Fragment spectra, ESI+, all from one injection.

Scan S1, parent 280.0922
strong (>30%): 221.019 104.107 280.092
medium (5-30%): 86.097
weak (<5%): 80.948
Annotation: Best structure, with high confidence: Glycero-3-phosphocholine, C[N+](C)(C)CCOP(=O)([O-])OCC(O)CO (C8H20NO6P, [M+Na]+). Class: Glycerophospholipids. Observed at 17 s.
Possible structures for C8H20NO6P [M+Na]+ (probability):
0.98 Glycero-3-phosphocholine, C[N+](C)(C)CCOP(=O)([O-])OCC(O)CO
0.02 none of these
Peaks:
86.097 C5H12N+
104.107 C5H14NO+ choline
221.019 C5H11NaO6P+ (*CCOP(=O)([O-])OCC(O)CO)
280.092 C8H20NNaO6P+ (precursor)

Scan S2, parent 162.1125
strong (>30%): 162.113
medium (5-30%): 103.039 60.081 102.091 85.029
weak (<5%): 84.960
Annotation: Composition C7H16NO3+; not identified further. Observed at 18 s.
Peaks:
60.081 C3H10N+
85.029 C4H5O2+ (loss of C3H11NO)
102.091 C5H12NO+ (loss of C2H4O2)
103.039 C4H7O3+ (loss of C3H9N)
162.113 C7H16NO3+ (precursor)

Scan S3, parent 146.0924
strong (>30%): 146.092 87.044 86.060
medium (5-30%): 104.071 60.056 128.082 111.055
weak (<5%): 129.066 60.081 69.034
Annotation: 4-guanidinobutanoic acid, C5H11N3O2, [M+H]+, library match (level 2). SMILES N=C(N)NCCCC(=O)O. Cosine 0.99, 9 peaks. Observed at 19 s.
Peaks:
69.034 C4H5O+ (loss of CH7N3O)
86.060 C4H8NO+ (loss of CH4N2O)
87.044 C4H7O2+ (*CCCC(=O)O)
104.071 C4H10NO2+ (loss of CH2N2)
111.055 C5H7N2O+ (loss of H2O + NH3)
128.082 C5H10N3O+ (loss of H2O)
129.066 C5H9N2O2+ (loss of NH3)
146.092 C5H12N3O2+ (precursor)

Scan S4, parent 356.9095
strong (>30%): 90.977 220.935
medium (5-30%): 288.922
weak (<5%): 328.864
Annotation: No confident match or formula. Observed at 20 s.

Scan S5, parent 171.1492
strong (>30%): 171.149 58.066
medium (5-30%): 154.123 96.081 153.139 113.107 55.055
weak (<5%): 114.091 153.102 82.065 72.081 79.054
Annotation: C9H19N2O+; most likely C9H18N2O as [M+H]+. No structure assigned. Observed at 21 s.
Possible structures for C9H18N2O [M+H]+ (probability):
0.38 CC1(C)CC(=NO)CC(C)(C)N1
0.62 none of these
Peaks:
55.055 C4H7+
58.066 C3H8N+
96.081 C6H10N+ (loss of C3H9NO)
113.107 C6H13N2+ (loss of C3H6O)
114.091 C6H12NO+ (loss of C3H7N)
153.139 C9H17N2+ (loss of H2O)
154.123 C9H16NO+ (loss of NH3)
171.149 C9H19N2O+ (precursor)

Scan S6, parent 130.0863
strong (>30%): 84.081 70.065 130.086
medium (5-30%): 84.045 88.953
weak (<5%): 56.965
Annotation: Composition C6H12NO2+; not identified further. Observed at 21 s.
Peaks:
70.065 C4H8N+ (loss of C2H4O2)
84.045 C4H6NO+ (loss of C2H6O)
84.081 C5H10N+ (loss of CH2O2)
130.086 C6H12NO2+ (precursor)

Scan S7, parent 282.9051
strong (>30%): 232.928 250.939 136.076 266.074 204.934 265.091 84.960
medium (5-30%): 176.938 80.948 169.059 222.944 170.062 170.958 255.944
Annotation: No confident match or formula. Observed at 22 s.

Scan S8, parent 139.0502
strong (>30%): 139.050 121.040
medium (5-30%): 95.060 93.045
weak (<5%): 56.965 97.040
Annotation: Putatively Urocanic acid (C6H6N2O2, [M+H]+): O=C(O)C=Cc1c[nH]cn1. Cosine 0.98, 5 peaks. Observed at 23 s.
Peaks:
93.045 C5H5N2+ (loss of CH2O2)
95.060 C5H7N2+ (loss of CO2)
97.040 C4H5N2O+ (loss of C2H2O)
121.040 C6H5N2O+ (loss of H2O)
139.050 C6H7N2O2+ (precursor)

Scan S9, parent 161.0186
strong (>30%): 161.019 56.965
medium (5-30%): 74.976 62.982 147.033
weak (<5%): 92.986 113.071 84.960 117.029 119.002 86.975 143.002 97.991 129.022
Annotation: Unknown. Observed at 25 s.

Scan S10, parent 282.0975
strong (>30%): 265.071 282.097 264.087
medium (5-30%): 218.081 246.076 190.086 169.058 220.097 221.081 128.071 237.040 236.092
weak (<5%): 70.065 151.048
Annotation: Composition C13H16NO6+; not identified further. Observed at 26 s.
Peaks:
70.065 C4H8N+
128.071 C6H10NO2+
190.086 C11H12NO2+ (loss of C2H4O4)
218.081 C12H12NO3+ (loss of CH2O2 + H2O)
220.097 C12H14NO3+ (loss of CH2O3)
221.081 C12H13O4+ (loss of CH3NO2)
236.092 C12H14NO4+ (loss of CH2O2)
237.040 C11H9O6+ (loss of C2H7N)
246.076 C13H12NO4+ (loss of 2 H2O)
264.087 C13H14NO5+ (loss of H2O)
265.071 C13H13O6+ (loss of NH3)
282.097 C13H16NO6+ (precursor)

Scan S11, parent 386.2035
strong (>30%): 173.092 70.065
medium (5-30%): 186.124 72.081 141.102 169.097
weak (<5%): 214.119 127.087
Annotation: C16H28N5O6+; most likely C16H27N5O6 as [M+H]+. No structure assigned. Observed at 29 s.
Possible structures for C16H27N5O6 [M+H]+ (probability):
0.22 CC(C)C(NC(=O)C(N)CC(N)=O)C(=O)N1CCCC1C(=O)NCC(=O)O (in silico)
0.78 none of these
Peaks:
70.065 C4H8N+
72.081 C4H10N+
127.087 C6H11N2O+
141.102 C7H13N2O+
169.097 C8H13N2O2+
173.092 C7H13N2O3+
186.124 C8H16N3O2+
214.119 C9H16N3O3+

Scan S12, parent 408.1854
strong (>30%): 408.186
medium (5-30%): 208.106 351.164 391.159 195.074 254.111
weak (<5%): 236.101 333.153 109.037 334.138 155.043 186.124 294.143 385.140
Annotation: C16H27N5NaO6+; most likely C16H27N5O6 as [M+Na]+. No structure assigned. Observed at 29 s.
Possible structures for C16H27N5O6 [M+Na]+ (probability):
0.21 CC(C)C(NC(=O)C(N)CC(N)=O)C(=O)N1CCCC1C(=O)NCC(=O)O (in silico)
0.79 none of these
Peaks:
109.037 C3H6N2NaO+
155.043 C4H8N2NaO3+
186.124 C8H16N3O2+
195.074 C7H12N2NaO3+
208.106 C8H15N3NaO2+
236.101 C9H15N3NaO3+
254.111 C9H17N3NaO4+
294.143 C12H21N3NaO4+
333.153 C14H22N4NaO4+ (loss of C2H5NO2)
334.138 C14H21N3NaO5+ (loss of C2H6N2O)
351.164 C14H24N4NaO5+ (loss of C2H3NO)
391.159 C16H24N4NaO6+ (loss of NH3)
408.186 C16H27N5NaO6+ (precursor)

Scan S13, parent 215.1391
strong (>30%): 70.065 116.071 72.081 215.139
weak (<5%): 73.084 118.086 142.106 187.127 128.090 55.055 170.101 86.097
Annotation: C10H18N2O3, seen as [M+H]+. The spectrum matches Valylproline, CC(C)C(N)C(=O)N1CCCC1C(=O)O (MSI level 2). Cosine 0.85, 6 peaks. Observed at 29 s.
Peaks:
55.055 C4H7+
70.065 C4H8N+ pyrrolinium (proline/pyrrolidine immonium)
72.081 C4H10N+ valine immonium
86.097 C5H12N+
116.071 C5H10NO2+ (*N1CCCC1C(=O)O)
118.086 C5H12NO2+ (loss of C5H7NO)
215.139 C10H19N2O3+ (precursor)

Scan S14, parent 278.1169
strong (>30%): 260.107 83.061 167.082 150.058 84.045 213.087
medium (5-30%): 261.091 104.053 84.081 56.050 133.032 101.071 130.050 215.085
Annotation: C10H20N3O4S+; most likely C10H19N3O4S as [M+H]+. No structure assigned. Class: Carboxylic acids and derivatives. Observed at 31 s.
Possible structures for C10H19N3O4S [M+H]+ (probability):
0.45 Gln-Met, CSCCC(NC(=O)C(N)CCC(N)=O)C(=O)O
0.55 none of these
Peaks:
56.050 C3H6N+
83.061 C4H7N2+
84.045 C4H6NO+
84.081 C5H10N+
101.071 C4H9N2O+
104.053 C4H10NS+
130.050 C5H8NO3+
133.032 C5H9O2S+
150.058 C5H12NO2S+
167.082 C8H11N2O2+
213.087 C9H13N2O4+ (loss of CH7NS)
215.085 C9H15N2O2S+ (loss of CH5NO2)
260.107 C10H18N3O3S+ (loss of H2O)
261.091 C10H17N2O4S+ (loss of NH3)

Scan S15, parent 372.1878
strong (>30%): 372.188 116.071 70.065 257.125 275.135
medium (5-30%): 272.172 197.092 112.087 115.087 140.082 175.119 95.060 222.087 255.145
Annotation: C15H26N5O6+; most likely C15H25N5O6 as [M+H]+. No structure assigned. Observed at 31 s.
Peaks:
70.065 C4H8N+
95.060 C5H7N2+
112.087 C5H10N3+
115.087 C5H11N2O+
116.071 C5H10NO2+
140.082 C6H10N3O+
175.119 C6H15N4O2+
197.092 C9H13N2O3+
222.087 C10H12N3O3+
255.145 C11H19N4O3+
257.125 C10H17N4O4+
272.172 C11H22N5O3+
275.135 C10H19N4O5+ (loss of C5H7NO)
372.188 C15H26N5O6+ (precursor)

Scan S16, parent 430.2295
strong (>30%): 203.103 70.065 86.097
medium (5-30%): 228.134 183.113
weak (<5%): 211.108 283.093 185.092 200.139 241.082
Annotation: C18H32N5O7+; most likely C18H31N5O7 as [M+H]+. No structure assigned. Observed at 32 s.
Possible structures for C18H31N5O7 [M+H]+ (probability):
0.14 CCC(C)C(N)C(=O)NC(CC(N)=O)C(=O)N1CCCC1C(=O)NC(CO)C(=O)O (in silico)
0.86 none of these
Peaks:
70.065 C4H8N+
86.097 C5H12N+
183.113 C9H15N2O2+
203.103 C8H15N2O4+
211.108 C10H15N2O3+
228.134 C10H18N3O3+

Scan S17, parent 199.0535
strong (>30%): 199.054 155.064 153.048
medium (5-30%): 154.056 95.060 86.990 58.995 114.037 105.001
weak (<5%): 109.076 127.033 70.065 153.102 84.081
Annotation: Composition C8H11N2O2S+; not identified further. Observed at 33 s.
Possible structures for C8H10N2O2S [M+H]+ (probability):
0.11 O=C(O)C1CSC(C2=NCCC2)=N1 (in silico)
0.89 none of these
Peaks:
58.995 C2H3S+
70.065 C4H8N+
86.990 C3H3OS+
95.060 C5H7N2+
105.001 C3H5O2S+ (loss of C5H6N2)
109.076 C6H9N2+ (loss of C2H2O2S)
114.037 C5H8NS+ (loss of C3H3NO2)
127.033 C5H7N2S+ (loss of C3H4O2)
153.048 C7H9N2S+ (loss of CH2O2)
154.056 C7H10N2S+•
155.064 C7H11N2S+ (loss of CO2)
199.054 C8H11N2O2S+ (precursor)

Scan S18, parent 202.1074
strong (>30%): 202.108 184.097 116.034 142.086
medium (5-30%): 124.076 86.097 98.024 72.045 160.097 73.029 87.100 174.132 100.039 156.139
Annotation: Neutral formula C9H17NO5 ([M+H-H2O]+); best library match pantothenic acid, SMILES CC(C)(CO)C(O)C(=O)NCCC(=O)O. Observed at 35 s.
Peaks:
72.045 C3H6NO+
73.029 C3H5O2+
86.097 C5H12N+
98.024 C4H4NO2+
100.039 C4H6NO2+
116.034 C4H6NO3+ (*C(=O)NCCC(=O)O)
124.076 C7H10NO+ (loss of C2H6O3)
142.086 C7H12NO2+ (loss of C2H4O2)
160.097 C7H14NO3+ (loss of C2H2O)
184.097 C9H14NO3+ (loss of H2O)
202.108 C9H16NO4+ (precursor)

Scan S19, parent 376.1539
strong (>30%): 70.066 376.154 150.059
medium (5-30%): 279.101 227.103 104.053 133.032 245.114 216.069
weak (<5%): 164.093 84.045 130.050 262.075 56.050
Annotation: C15H26N3O6S+; most likely C15H25N3O6S as [M+H]+. No structure assigned. Observed at 37 s.
Possible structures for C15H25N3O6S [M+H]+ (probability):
0.21 CSCCC(NC(=O)CCC(NC(=O)C1CCCN1)C(=O)O)C(=O)O (in silico)
0.79 none of these
Peaks:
70.066 C4H8N+
104.053 C4H10NS+
133.032 C5H9O2S+
150.059 C5H12NO2S+
216.069 C9H14NO3S+
227.103 C10H15N2O4+
245.114 C10H17N2O5+
279.101 C10H19N2O5S+ (loss of C5H7NO)
376.154 C15H26N3O6S+ (precursor)

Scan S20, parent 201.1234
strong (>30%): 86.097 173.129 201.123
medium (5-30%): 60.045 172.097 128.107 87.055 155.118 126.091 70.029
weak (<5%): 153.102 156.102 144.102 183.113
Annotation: Composition C9H17N2O3+; not identified further. Observed at 37 s.
Peaks:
60.045 C2H6NO+
70.029 C3H4NO+
86.097 C5H12N+
87.055 C3H7N2O+
126.091 C7H12NO+ (loss of C2H5NO2)
128.107 C7H14NO+ (loss of C2H3NO2)
155.118 C8H15N2O+ (loss of CH2O2)
172.097 C8H14NO3+ (loss of CH3N)
173.129 C8H17N2O2+ (loss of CO)
201.123 C9H17N2O3+ (precursor)

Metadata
Source given for the study: Bacteria
Mass spectrometer: Q Exactive
Preparation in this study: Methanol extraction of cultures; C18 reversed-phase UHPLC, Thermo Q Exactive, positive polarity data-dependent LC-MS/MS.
Treatment: iron added
Strain: JB182
Title: Cheese culture extracts 20190516
